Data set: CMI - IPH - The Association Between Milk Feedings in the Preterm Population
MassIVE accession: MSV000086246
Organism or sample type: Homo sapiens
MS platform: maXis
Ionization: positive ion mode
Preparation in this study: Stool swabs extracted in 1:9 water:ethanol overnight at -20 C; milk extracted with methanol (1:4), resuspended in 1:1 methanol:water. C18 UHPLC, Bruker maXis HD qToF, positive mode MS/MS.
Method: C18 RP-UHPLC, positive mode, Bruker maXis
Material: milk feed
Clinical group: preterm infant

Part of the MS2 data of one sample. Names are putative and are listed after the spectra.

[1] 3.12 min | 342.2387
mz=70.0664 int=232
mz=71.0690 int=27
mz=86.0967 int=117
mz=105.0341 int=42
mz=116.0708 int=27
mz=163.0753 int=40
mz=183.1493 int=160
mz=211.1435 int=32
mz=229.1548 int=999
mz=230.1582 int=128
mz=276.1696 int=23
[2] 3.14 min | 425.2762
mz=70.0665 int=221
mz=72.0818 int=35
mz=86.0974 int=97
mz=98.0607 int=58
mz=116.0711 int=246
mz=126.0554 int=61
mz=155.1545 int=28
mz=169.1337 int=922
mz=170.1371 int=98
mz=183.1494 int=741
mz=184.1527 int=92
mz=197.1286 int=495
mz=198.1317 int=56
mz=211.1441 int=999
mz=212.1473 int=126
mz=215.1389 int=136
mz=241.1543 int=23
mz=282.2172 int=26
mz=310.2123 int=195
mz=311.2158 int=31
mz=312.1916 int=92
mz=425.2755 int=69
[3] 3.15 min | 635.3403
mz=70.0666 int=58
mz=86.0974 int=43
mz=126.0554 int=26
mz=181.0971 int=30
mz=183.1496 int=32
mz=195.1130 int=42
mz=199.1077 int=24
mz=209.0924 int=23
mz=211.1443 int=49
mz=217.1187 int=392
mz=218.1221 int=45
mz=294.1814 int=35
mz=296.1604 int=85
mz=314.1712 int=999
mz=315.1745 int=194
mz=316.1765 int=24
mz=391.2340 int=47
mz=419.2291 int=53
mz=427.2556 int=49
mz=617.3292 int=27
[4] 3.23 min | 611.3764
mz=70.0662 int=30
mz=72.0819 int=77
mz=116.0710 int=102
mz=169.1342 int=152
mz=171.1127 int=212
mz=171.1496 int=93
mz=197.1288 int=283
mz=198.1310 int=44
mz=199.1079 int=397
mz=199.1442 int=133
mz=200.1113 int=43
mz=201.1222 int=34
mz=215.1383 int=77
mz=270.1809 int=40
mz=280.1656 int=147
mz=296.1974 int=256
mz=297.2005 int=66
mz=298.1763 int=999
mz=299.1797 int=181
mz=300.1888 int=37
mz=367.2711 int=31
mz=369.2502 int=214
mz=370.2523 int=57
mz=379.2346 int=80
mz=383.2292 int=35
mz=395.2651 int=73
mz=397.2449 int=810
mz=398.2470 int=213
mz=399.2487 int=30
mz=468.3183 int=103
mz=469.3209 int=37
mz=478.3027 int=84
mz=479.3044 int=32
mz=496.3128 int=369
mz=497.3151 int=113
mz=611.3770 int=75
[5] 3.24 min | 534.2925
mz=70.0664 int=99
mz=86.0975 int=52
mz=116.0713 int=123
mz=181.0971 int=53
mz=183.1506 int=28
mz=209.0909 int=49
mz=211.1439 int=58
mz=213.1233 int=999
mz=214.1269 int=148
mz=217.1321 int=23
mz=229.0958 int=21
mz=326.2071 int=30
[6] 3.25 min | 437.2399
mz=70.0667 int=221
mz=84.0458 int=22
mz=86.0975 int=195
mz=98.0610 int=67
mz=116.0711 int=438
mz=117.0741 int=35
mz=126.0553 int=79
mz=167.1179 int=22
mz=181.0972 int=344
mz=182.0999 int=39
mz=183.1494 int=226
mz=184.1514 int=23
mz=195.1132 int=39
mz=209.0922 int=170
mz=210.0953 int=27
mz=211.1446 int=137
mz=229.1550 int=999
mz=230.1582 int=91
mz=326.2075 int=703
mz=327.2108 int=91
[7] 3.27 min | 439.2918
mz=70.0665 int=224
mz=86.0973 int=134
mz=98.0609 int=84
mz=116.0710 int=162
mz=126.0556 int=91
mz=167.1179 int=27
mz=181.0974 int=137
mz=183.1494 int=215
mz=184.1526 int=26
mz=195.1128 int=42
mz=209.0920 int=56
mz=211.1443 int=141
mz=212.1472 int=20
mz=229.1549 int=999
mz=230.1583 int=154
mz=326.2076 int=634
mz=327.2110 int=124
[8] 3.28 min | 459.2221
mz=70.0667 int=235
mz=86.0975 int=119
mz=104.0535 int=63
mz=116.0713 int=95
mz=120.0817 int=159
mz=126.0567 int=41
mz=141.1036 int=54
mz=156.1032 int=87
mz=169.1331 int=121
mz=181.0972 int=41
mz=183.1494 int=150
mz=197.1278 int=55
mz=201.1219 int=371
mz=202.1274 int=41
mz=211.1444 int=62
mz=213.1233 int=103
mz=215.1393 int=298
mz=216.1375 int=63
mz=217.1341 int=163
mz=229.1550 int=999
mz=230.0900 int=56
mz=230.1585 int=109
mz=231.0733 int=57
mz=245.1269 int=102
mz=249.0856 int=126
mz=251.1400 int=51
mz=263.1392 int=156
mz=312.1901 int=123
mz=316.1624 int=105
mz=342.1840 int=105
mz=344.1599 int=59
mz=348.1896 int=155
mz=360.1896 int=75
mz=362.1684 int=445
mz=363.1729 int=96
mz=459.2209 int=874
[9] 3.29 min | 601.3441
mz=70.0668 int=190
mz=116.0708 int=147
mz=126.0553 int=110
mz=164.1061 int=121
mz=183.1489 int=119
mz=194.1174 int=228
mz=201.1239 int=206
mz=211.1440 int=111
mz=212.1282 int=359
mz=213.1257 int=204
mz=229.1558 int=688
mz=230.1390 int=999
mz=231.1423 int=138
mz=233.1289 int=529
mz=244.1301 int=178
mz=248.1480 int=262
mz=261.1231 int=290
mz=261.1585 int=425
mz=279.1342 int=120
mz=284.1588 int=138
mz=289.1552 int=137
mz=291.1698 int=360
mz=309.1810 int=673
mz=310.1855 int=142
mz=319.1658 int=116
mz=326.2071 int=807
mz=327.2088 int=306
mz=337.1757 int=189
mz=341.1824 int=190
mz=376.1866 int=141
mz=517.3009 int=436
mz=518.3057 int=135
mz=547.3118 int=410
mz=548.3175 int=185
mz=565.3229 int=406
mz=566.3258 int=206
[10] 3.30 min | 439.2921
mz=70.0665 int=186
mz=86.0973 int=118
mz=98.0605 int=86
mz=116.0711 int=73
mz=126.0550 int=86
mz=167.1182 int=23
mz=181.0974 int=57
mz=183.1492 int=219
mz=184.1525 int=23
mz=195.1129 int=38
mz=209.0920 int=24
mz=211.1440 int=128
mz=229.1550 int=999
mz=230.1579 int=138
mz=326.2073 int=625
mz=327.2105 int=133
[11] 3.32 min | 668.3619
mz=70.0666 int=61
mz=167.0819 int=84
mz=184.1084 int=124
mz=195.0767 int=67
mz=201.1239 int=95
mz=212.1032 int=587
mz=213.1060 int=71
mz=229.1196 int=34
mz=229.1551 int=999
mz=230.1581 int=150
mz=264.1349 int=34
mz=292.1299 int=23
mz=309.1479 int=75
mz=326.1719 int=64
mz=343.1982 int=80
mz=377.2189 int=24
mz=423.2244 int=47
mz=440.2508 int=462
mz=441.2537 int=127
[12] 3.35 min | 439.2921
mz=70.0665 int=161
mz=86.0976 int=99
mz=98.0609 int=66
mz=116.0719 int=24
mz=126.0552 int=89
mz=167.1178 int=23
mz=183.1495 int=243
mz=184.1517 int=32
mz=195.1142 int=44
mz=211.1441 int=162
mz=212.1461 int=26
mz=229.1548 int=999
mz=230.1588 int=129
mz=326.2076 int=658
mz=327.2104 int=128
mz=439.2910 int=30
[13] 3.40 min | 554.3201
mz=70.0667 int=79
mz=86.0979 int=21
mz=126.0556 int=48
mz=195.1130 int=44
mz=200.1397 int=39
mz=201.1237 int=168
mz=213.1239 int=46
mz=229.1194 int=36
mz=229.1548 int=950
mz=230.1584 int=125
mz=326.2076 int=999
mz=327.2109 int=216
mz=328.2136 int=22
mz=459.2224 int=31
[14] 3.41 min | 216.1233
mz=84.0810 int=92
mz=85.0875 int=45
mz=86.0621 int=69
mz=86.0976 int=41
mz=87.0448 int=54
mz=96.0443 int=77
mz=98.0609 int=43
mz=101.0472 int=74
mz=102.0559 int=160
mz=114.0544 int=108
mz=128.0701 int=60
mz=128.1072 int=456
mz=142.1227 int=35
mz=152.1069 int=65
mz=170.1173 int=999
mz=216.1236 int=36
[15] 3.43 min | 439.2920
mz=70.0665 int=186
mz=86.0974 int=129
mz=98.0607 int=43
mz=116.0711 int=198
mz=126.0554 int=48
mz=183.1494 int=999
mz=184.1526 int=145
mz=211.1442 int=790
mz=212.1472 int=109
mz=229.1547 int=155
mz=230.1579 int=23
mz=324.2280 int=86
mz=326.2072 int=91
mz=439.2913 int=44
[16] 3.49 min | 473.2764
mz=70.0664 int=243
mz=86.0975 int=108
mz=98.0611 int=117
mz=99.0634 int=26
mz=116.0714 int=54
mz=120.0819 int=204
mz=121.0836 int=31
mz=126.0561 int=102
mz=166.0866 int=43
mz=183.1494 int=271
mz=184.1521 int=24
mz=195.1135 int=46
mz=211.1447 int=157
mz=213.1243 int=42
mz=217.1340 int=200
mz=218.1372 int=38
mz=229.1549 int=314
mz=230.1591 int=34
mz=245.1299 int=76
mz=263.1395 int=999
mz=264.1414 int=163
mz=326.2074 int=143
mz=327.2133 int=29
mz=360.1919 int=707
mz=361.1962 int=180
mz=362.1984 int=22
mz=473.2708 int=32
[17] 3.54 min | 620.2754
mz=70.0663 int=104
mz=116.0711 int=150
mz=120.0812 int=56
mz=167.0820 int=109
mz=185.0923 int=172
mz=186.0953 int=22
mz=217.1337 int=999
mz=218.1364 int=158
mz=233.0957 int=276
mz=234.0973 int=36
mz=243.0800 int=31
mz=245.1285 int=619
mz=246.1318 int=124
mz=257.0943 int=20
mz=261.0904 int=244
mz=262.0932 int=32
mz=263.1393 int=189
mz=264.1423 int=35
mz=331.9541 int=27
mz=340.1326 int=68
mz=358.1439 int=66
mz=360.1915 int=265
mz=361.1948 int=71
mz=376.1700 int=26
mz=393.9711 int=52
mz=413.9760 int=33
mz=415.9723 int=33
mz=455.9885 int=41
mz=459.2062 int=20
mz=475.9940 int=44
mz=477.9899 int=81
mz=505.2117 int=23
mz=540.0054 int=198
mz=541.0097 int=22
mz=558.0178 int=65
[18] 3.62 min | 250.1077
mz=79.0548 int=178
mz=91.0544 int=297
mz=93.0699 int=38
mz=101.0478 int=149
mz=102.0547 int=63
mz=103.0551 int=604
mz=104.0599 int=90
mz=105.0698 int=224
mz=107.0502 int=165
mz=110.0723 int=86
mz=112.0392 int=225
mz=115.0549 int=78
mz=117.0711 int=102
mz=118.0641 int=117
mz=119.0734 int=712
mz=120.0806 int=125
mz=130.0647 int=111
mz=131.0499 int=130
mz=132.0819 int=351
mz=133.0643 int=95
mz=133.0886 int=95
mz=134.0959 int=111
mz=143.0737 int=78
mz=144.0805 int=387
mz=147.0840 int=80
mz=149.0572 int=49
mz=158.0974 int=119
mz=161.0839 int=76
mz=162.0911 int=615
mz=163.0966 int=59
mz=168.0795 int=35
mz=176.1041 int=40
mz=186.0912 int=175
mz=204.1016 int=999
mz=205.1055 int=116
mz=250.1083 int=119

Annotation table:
1 (342.2387): Level 2: diprotin A | C17H31N3O4 | [M+H]+ | C1(C(=O)NC(C(=O)O)C(C)CC)CCCN1C(=O)C(N)C(C)CC Stereochemistry is not determined.
Peak formulas, by exact mass: 86.0967 = C5H12N+; 105.0341 = C7H5O+; 116.0708 = C5H10NO2+; 163.0753 = C10H11O2+; 183.1493 = C10H19N2O+; 211.1435 = C11H19N2O2+; 229.1548 = C11H21N2O3+
2 (425.2762): Ion C21H37N4O5+, likely [M+H]+ of C21H36N4O5; structure open.
Peak formulas, by exact mass: 86.0974 = C5H12N+; 98.0607 = C5H8NO+; 116.0711 = C5H10NO2+; 126.0554 = C6H8NO2+; 169.1337 = C9H17N2O+; 183.1494 = C10H19N2O+; 197.1286 = C10H17N2O2+; 211.1441 = C11H19N2O2+; 215.1389 = C10H19N2O3+; 310.2123 = C16H28N3O3+; 312.1916 = C15H26N3O4+; 425.2755 = precursor
Structure candidates for C21H36N4O5 [M+H]+, most likely first: CC(C)CC(N)C(=O)N1CCCC1C(=O)NC(C(=O)N1CCCC1C(=O)O)C(C)C (in silico), p=0.14; CCC(C)C(N)C(=O)N1CCCC1C(=O)NC(C(=O)N1CCCC1C(=O)O)C(C)C (in silico), p=0.04; something else, p=0.82
3 (635.3403): Ion C30H47N6O9+, likely [M+H]+ of C30H46N6O9; structure open. Class: Polypeptides.
Peak formulas, by exact mass: 86.0974 = C5H12N+; 195.1130 = C10H15N2O2+; 211.1443 = C11H19N2O2+; 217.1187 = C9H17N2O4+; 296.1604 = C14H22N3O4+; 314.1712 = C14H24N3O5+; 427.2556 = C20H35N4O6+
Structure candidates for C30H46N6O9 [M+H]+, most likely first: CC(C)CC(NC(=O)C1CCCN1C(=O)C1CCC(=O)N1)C(=O)N1CCCC1C(=O)N1CCCC1C(=O)NC(C(=O)O)C(C)O (in silico), p=0.13; CCC(C)C(NC(=O)C1CCCN1C(=O)C1CCC(=O)N1)C(=O)N1CCCC1C(=O)N1CCCC1C(=O)NC(C(=O)O)C(C)O (in silico), p=0.03; something else, p=0.84
4 (611.3764): Ion C29H51N6O8+, likely [M+H]+ of C29H50N6O8; structure open.
Peak formulas, by exact mass: 72.0819 = C4H10N+; 116.0710 = C5H10NO2+; 169.1342 = C9H17N2O+; 171.1127 = C8H15N2O2+; 171.1496 = C9H19N2O+; 197.1288 = C10H17N2O2+; 199.1079 = C9H15N2O3+; 199.1442 = C10H19N2O2+; 270.1809 = C13H24N3O3+; 280.1656 = C14H22N3O3+; 296.1974 = C15H26N3O3+; 298.1763 = C14H24N3O4+; 397.2449 = C19H33N4O5+; 468.3183 = C23H42N5O5+; 478.3027 = C24H40N5O5+; 496.3128 = C24H42N5O6+; 611.3770 = precursor
Structure candidates for C29H50N6O8 [M+H]+, most likely first: CC(C)C(NC(=O)C(NC(=O)C1CCCN1C(=O)C(N)C(C)O)C(C)C)C(=O)NC(C(=O)N1CCCC1C(=O)O)C(C)C (in silico), p=0.19; something else, p=0.81
5 (534.2925): Ion C26H40N5O7+, likely [M+H]+ of C26H39N5O7; structure open.
Peak formulas, by exact mass: 86.0975 = C5H12N+; 116.0713 = C5H10NO2+; 181.0971 = C9H13N2O2+; 211.1439 = C11H19N2O2+; 213.1233 = C10H17N2O3+
6 (437.2399): Ion C21H33N4O6+, likely [M+H]+ of C21H32N4O6; structure open.
Peak formulas, by exact mass: 86.0975 = C5H12N+; 98.0610 = C5H8NO+; 116.0711 = C5H10NO2+; 126.0553 = C6H8NO2+; 181.0972 = C9H13N2O2+; 183.1494 = C10H19N2O+; 209.0922 = C10H13N2O3+; 211.1446 = C11H19N2O2+; 229.1550 = C11H21N2O3+; 326.2075 = C16H28N3O4+
Structure candidates for C21H32N4O6 [M+H]+, most likely first: CC(C)CC(NC(=O)C1CCCN1C(=O)C1CCC(=O)N1)C(=O)N1CCCC1C(=O)O (in silico), p=0.08; CCC(C)C(NC(=O)C1CCCN1C(=O)C1CCCN1C(=O)C1CCC(=O)N1)C(=O)O (in silico), p=0.04; something else, p=0.88
7 (439.2918): Ion C22H39N4O5+, likely [M+H]+ of C22H38N4O5; structure open.
Peak formulas, by exact mass: 86.0973 = C5H12N+; 98.0609 = C5H8NO+; 116.0710 = C5H10NO2+; 126.0556 = C6H8NO2+; 181.0974 = C9H13N2O2+; 183.1494 = C10H19N2O+; 195.1128 = C10H15N2O2+; 209.0920 = C10H13N2O3+; 211.1443 = C11H19N2O2+; 229.1549 = C11H21N2O3+; 326.2076 = C16H28N3O4+
Structure candidates for C22H38N4O5 [M+H]+, most likely first: CC(C)CC(N)C(=O)N1CCCC1C(=O)N1CCCC1C(=O)NC(CC(C)C)C(=O)O, p=0.13; CCC(C)C(N)C(=O)N1CCCC1C(=O)N1CCCC1C(=O)NC(CC(C)C)C(=O)O (in silico), p=0.06; CCC(C)C(N)C(=O)N1CCCC1C(=O)N1CCCC1C(=O)NC(C(=O)O)C(C)CC (in silico), p=0.05; CCC(C)C(NC(=O)C1CCCN1C(=O)C1CCCN1C(=O)C(N)CC(C)C)C(=O)O (in silico), p=0.04; something else, p=0.72
8 (459.2221): Ion C21H32N4NaO6+, likely [M+Na]+ of C21H32N4O6; structure open.
Peak formulas, by exact mass: 86.0975 = C5H12N+; 116.0713 = C5H10NO2+; 120.0817 = C8H10N+; 156.1032 = C8H14NO2+; 169.1331 = C9H17N2O+; 181.0972 = C9H13N2O2+; 183.1494 = C10H19N2O+; 201.1219 = C7H18N2NaO3+; 211.1444 = C11H19N2O2+; 213.1233 = C10H17N2O3+; 215.1393 = C10H19N2O3+; 217.1341 = C13H17N2O+; 229.1550 = C11H21N2O3+; 230.0900 = C10H13N3NaO2+; 231.0733 = C7H11N4O5+; 245.1269 = C12H18N2NaO2+; 249.0856 = C10H14N2NaO4+; 251.1400 = C13H19N2O3+; 263.1392 = C14H19N2O3+; 312.1901 = C13H27N3NaO4+; 316.1624 = C14H24N2O6+•; 348.1896 = C16H27N3NaO4+; 360.1896 = C17H27N3NaO4+; 362.1684 = C16H25N3NaO5+; 459.2209 = precursor
Structure candidates for C21H32N4O6 [M+Na]+, most likely first: CC(C)CC(NC(=O)C1CCCN1C(=O)C1CCC(=O)N1)C(=O)N1CCCC1C(=O)O (in silico), p=0.08; CCC(C)C(NC(=O)C1CCCN1C(=O)C1CCC(=O)N1)C(=O)N1CCCC1C(=O)O (in silico), p=0.07; something else, p=0.85
9 (601.3441): Ion C28H49N4O10+, likely [M+H]+ of C28H48N4O10; structure open.
Peak formulas, by exact mass: 116.0708 = C5H10NO2+; 126.0553 = C6H8NO2+; 164.1061 = C8H12N4+•; 183.1489 = C10H19N2O+; 194.1174 = C11H16NO2+; 201.1239 = C9H17N2O3+; 211.1440 = C11H19N2O2+; 212.1282 = C11H18NO3+; 213.1257 = C13H15N3+•; 229.1558 = C11H21N2O3+; 230.1390 = C11H20NO4+; 233.1289 = C13H17N2O2+; 244.1301 = C10H18N3O4+; 261.1231 = C14H17N2O3+; 279.1342 = C14H19N2O4+; 289.1552 = C16H21N2O3+; 309.1810 = C16H25N2O4+; 319.1658 = C17H23N2O4+; 326.2071 = C16H28N3O4+; 337.1757 = C17H25N2O5+; 517.3009 = C26H45O10+; 565.3229 = C28H45N4O8+
10 (439.2921): Ion C22H39N4O5+, likely [M+H]+ of C22H38N4O5; structure open.
Peak formulas, by exact mass: 86.0973 = C5H12N+; 98.0605 = C5H8NO+; 116.0711 = C5H10NO2+; 126.0550 = C6H8NO2+; 181.0974 = C9H13N2O2+; 183.1492 = C10H19N2O+; 211.1440 = C11H19N2O2+; 229.1550 = C11H21N2O3+; 326.2073 = C16H28N3O4+
Structure candidates for C22H38N4O5 [M+H]+, most likely first: CC(C)CC(N)C(=O)N1CCCC1C(=O)N1CCCC1C(=O)NC(CC(C)C)C(=O)O, p=0.13; CCC(C)C(N)C(=O)N1CCCC1C(=O)N1CCCC1C(=O)NC(CC(C)C)C(=O)O (in silico), p=0.06; CCC(C)C(N)C(=O)N1CCCC1C(=O)N1CCCC1C(=O)NC(C(=O)O)C(C)CC (in silico), p=0.05; CCC(C)C(NC(=O)C1CCCN1C(=O)C1CCCN1C(=O)C(N)CC(C)C)C(=O)O (in silico), p=0.04; something else, p=0.72
11 (668.3619): Ion C30H50N7O10+, likely [M+H]+ of C30H49N7O10; structure open.
Peak formulas, by exact mass: 167.0819 = C8H11N2O2+; 184.1084 = C8H14N3O2+; 195.0767 = C9H11N2O3+; 201.1239 = C9H17N2O3+; 212.1032 = C9H14N3O3+; 229.1551 = C11H21N2O3+; 343.1982 = C15H27N4O5+
12 (439.2921): Ion C22H39N4O5+, likely [M+H]+ of C22H38N4O5; structure open.
Peak formulas, by exact mass: 86.0976 = C5H12N+; 98.0609 = C5H8NO+; 126.0552 = C6H8NO2+; 183.1495 = C10H19N2O+; 195.1142 = C10H15N2O2+; 211.1441 = C11H19N2O2+; 229.1548 = C11H21N2O3+; 326.2076 = C16H28N3O4+; 439.2910 = precursor
Structure candidates for C22H38N4O5 [M+H]+, most likely first: CC(C)CC(N)C(=O)N1CCCC1C(=O)N1CCCC1C(=O)NC(CC(C)C)C(=O)O, p=0.09; CCC(C)C(N)C(=O)N1CCCC1C(=O)N1CCCC1C(=O)NC(CC(C)C)C(=O)O (in silico), p=0.07; CCC(C)C(NC(=O)C1CCCN1C(=O)C1CCCN1C(=O)C(N)CC(C)C)C(=O)O (in silico), p=0.04; CCC(C)C(N)C(=O)N1CCCC1C(=O)N1CCCC1C(=O)NC(C(=O)O)C(C)CC (in silico), p=0.04; something else, p=0.76
13 (554.3201): Ion C26H44N5O8+, likely [M+H]+ of C26H43N5O8; structure open.
Peak formulas, by exact mass: 126.0556 = C6H8NO2+; 195.1130 = C10H15N2O2+; 201.1237 = C9H17N2O3+; 213.1239 = C10H17N2O3+; 229.1548 = C11H21N2O3+; 326.2076 = C16H28N3O4+
Structure candidates for C26H43N5O8 [M+H]+, most likely first: CCC(C)C(NC(=O)C1CCCN1C(=O)C1CCCN1C(=O)C(NC(=O)C(N)CC(=O)O)C(C)CC)C(=O)O (in silico), p=0.08; CCC(C)C(NC(=O)C(N)CC(=O)O)C(=O)N1CCCC1C(=O)N1CCCC1C(=O)NC(CC(C)C)C(=O)O (in silico), p=0.03; something else, p=0.89
14 (216.1233): Ion C10H18NO4+, likely [M+H]+ of C10H17NO4; structure open.
Peak formulas, by exact mass: 84.0810 = C5H10N+; 87.0448 = C4H7O2+; 96.0443 = C5H6NO+; 98.0609 = C5H8NO+; 102.0559 = C4H8NO2+; 114.0544 = C5H8NO2+; 128.0701 = C6H10NO2+; 128.1072 = C7H14NO+; 152.1069 = C9H14NO+; 170.1173 = C9H16NO2+; 216.1236 = precursor
15 (439.2920): Ion C22H39N4O5+, likely [M+H]+ of C22H38N4O5; structure open.
Peak formulas, by exact mass: 86.0974 = C5H12N+; 98.0607 = C5H8NO+; 116.0711 = C5H10NO2+; 126.0554 = C6H8NO2+; 183.1494 = C10H19N2O+; 211.1442 = C11H19N2O2+; 229.1547 = C11H21N2O3+; 324.2280 = C17H30N3O3+; 326.2072 = C16H28N3O4+; 439.2913 = precursor
Structure candidates for C22H38N4O5 [M+H]+, most likely first: CC(C)CC(N)C(=O)N1CCCC1C(=O)NC(CC(C)C)C(=O)N1CCCC1C(=O)O (in silico), p=0.07; CCC(C)C(N)C(=O)N1CCCC1C(=O)NC(CC(C)C)C(=O)N1CCCC1C(=O)O (in silico), p=0.04; CCC(C)C(NC(=O)C1CCCN1C(=O)C(N)CC(C)C)C(=O)N1CCCC1C(=O)O (in silico), p=0.03; something else, p=0.86
16 (473.2764): Ion C25H37N4O5+, likely [M+H]+ of C25H36N4O5; structure open.
Peak formulas, by exact mass: 86.0975 = C5H12N+; 98.0611 = C5H8NO+; 116.0714 = C5H10NO2+; 120.0819 = C8H10N+; 126.0561 = C6H8NO2+; 166.0866 = C9H12NO2+; 183.1494 = C10H19N2O+; 195.1135 = C10H15N2O2+; 211.1447 = C11H19N2O2+; 213.1243 = C10H17N2O3+; 217.1340 = C13H17N2O+; 229.1549 = C11H21N2O3+; 245.1299 = C14H17N2O2+; 263.1395 = C14H19N2O3+; 326.2074 = C16H28N3O4+; 360.1919 = C19H26N3O4+
Structure candidates for C25H36N4O5 [M+H]+, most likely first: CCC(C)C(N)C(=O)N1CCCC1C(=O)N1CCCC1C(=O)NC(Cc1ccccc1)C(=O)O (in silico), p=0.06; CC(C)CC(N)C(=O)N1CCCC1C(=O)N1CCCC1C(=O)NC(Cc1ccccc1)C(=O)O (in silico), p=0.05; something else, p=0.89
17 (620.2754): Ion C29H42N5O8S+, likely [M+H]+ of C29H41N5O8S; structure open.
Peak formulas, by exact mass: 116.0711 = C5H10NO2+; 120.0812 = C8H10N+; 167.0820 = C8H11N2O2+; 185.0923 = C8H13N2O3+; 217.1337 = C13H17N2O+; 245.1285 = C14H17N2O2+; 261.0904 = C10H17N2O4S+; 263.1393 = C14H19N2O3+; 340.1326 = C15H22N3O4S+; 358.1439 = C15H24N3O5S+
Structure candidates for C29H41N5O8S [M+H]+, most likely first: CSCCC(NC(=O)C(N)CCC(=O)O)C(=O)N1CCCC1C(=O)NC(Cc1ccccc1)C(=O)N1CCCC1C(=O)O (in silico), p=0.23; something else, p=0.77
18 (250.1077): Ion C13H16NO4+, likely [M+H]+ of C13H15NO4; structure open.
Peak formulas, by exact mass: 79.0548 = C6H7+; 91.0544 = C7H7+; 102.0547 = C4H8NO2+; 103.0551 = C8H7+; 105.0698 = C8H9+; 107.0502 = C7H7O+; 112.0392 = C5H6NO2+; 115.0549 = C9H7+; 119.0734 = C8H9N+•; 120.0806 = C8H10N+; 130.0647 = C9H8N+; 131.0499 = C9H7O+; 132.0819 = C9H10N+; 133.0643 = C9H9O+; 134.0959 = C9H12N+; 144.0805 = C10H10N+; 158.0974 = C11H12N+; 162.0911 = C10H12NO+; 186.0912 = C12H12NO+; 204.1016 = C12H14NO2+; 250.1083 = precursor
Structure candidates for C13H15NO4 [M+H]+, most likely first: 2-(4-hydroxy-2-oxopyrrolidin-1-yl)-3-phenylpropanoic acid, O=C(O)C(Cc1ccccc1)N1CC(O)CC1=O, p=0.23; something else, p=0.77
